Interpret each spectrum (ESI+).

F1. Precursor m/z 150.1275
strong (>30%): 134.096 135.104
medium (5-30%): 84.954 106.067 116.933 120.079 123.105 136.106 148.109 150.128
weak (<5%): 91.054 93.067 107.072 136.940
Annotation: Composition C10H16N+; not identified further. Elutes at 2.1 min.
Peak formulas, by exact mass: 91.054: C7H7+ (C3H9N lost); 106.067: C7H8N+ (C3H8 lost); 120.079: C8H10N+ (C2H6 lost); 134.096: C9H12N+ (CH4 lost); 150.128: C10H16N+ (precursor)

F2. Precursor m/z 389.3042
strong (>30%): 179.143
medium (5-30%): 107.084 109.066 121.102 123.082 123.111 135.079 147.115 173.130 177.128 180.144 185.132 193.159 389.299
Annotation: Composition C25H41O3+; not identified further. Elutes at 8.3 min.
Peak formulas, by exact mass: 107.084: C8H11+; 109.066: C7H9O+; 121.102: C9H13+; 123.082: C8H11O+; 135.079: C9H11O+; 147.115: C11H15+; 177.128: C12H17O+; 179.143: C12H19O+; 185.132: C14H17+; 193.159: C13H21O+

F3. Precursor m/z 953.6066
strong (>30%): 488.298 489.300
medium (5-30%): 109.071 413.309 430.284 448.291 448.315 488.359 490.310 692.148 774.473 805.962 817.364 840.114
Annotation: Composition C52H86N2NaO12+; not identified further. Class: Steroids and steroid derivatives. Elutes at 4.7 min.
Peak formulas, by exact mass: 448.315: C28H43NNaO2+

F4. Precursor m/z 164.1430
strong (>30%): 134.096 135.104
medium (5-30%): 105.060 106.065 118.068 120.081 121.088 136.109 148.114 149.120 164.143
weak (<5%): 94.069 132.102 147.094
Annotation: C11H18N+; most likely C11H17N as [M+H]+. No structure assigned. Elutes at 10.4 min.
Peak formulas, by exact mass: 106.065: C7H8N+ (C4H10 lost); 120.081: C8H10N+ (C3H8 lost); 134.096: C9H12N+ (C2H6 lost); 148.114: C10H14N+ (CH4 lost); 164.143: C11H18N+ (precursor)

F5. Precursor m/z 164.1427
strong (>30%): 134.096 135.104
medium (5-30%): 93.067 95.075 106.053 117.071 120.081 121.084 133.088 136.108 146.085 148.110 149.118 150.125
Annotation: C11H18N+; most likely C11H17N as [M+H]+. No structure assigned. Elutes at 9.3 min.
Peak formulas, by exact mass: 120.081: C8H10N+ (C3H8 lost); 134.096: C9H12N+ (C2H6 lost); 148.110: C10H14N+ (CH4 lost)
Structure candidates, most likely first: ethyl-dimethyl-(4-methylphenyl)azanium, CC[N+](C)(C)c1ccc(C)cc1 as [M]+ 0.06; N-ethyl-N,2,6-trimethylaniline, CCN(C)c1c(C)cccc1C as [M+H]+ 0.06; 2-butan-2-yl-4,5-dimethylpyridine, CCC(C)c1cc(C)c(C)cn1 as [M+H]+ 0.04; something else 0.84

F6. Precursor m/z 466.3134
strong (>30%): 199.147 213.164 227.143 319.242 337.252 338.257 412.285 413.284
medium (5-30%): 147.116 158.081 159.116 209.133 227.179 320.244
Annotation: glycocholic acid, CC(CCC(=O)NCC(=O)O)C1CCC2C3C(O)CC4CC(O)CCC4(C)C3CC(O)C12C or a close isomer (C26H43NO6, [M+H]+). Class: Steroids and steroid derivatives. Elutes at 4.7 min.
Peak formulas, by exact mass: 147.116: C11H15+; 158.081: C7H12NO3+; 159.116: C12H15+; 199.147: C15H19+; 209.133: C16H17+; 213.164: C16H21+; 227.143: C16H19O+; 227.179: C17H23+; 319.242: C24H31+; 320.244: C16H34NO5+; 337.252: C24H33O+; 412.285: C26H38NO3+ (3 H2O lost)
Structure candidates for C26H43NO6 [M+H]+, most likely first: glycocholic acid, CC(CCC(=O)NCC(=O)O)C1CCC2C3C(O)CC4CC(O)CCC4(C)C3CC(O)C12C 0.16; CC(CCC(=O)NCC(=O)O)C1CCC2C3(O)CCC4CC(O)CCC4(C)C3CC(O)C12C 0.12; CC(CCC(=O)NCC(=O)O)C1CCC2C3CC(O)C4CC(O)CCC4(C)C3CC(O)C12C 0.04; something else 0.68

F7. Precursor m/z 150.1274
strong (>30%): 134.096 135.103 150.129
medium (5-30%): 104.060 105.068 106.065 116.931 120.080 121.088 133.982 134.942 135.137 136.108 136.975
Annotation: Composition C10H16N+; not identified further. Class: Pyridines and derivatives. Elutes at 1.0 min.
Peak formulas, by exact mass: 106.065: C7H8N+ (C3H8 lost); 120.080: C8H10N+ (C2H6 lost); 134.096: C9H12N+ (CH4 lost); 150.129: C10H16N+ (precursor)

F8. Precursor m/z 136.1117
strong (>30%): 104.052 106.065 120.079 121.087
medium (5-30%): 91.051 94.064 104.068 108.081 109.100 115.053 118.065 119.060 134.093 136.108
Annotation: Composition C9H14N+; not identified further. Elutes at 7.8 min.
Peak formulas, by exact mass: 94.064: C6H8N+ (C3H6 lost); 106.065: C7H8N+ (C2H6 lost); 108.081: C7H10N+ (C2H4 lost); 109.100: C8H13+ (HCN lost); 120.079: C8H10N+ (CH4 lost)

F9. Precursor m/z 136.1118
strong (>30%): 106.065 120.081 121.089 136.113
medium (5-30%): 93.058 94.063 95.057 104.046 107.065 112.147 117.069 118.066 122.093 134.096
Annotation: Composition C9H14N+; not identified further. Class: Pyridines and derivatives. Elutes at 9.0 min.
Peak formulas, by exact mass: 106.065: C7H8N+ (C2H6 lost); 120.081: C8H10N+ (CH4 lost); 136.113: C9H14N+ (precursor)

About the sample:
Species: Acropora yongei
Mass spectrometer: maXis
Material: coral tissue extract
Method: C18 UPLC, positive ESI, maXis Q-TOF
Extract: 70% methanol
Study: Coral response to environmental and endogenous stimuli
Keywords: coral, bleaching, growth, ontogeny
Accession: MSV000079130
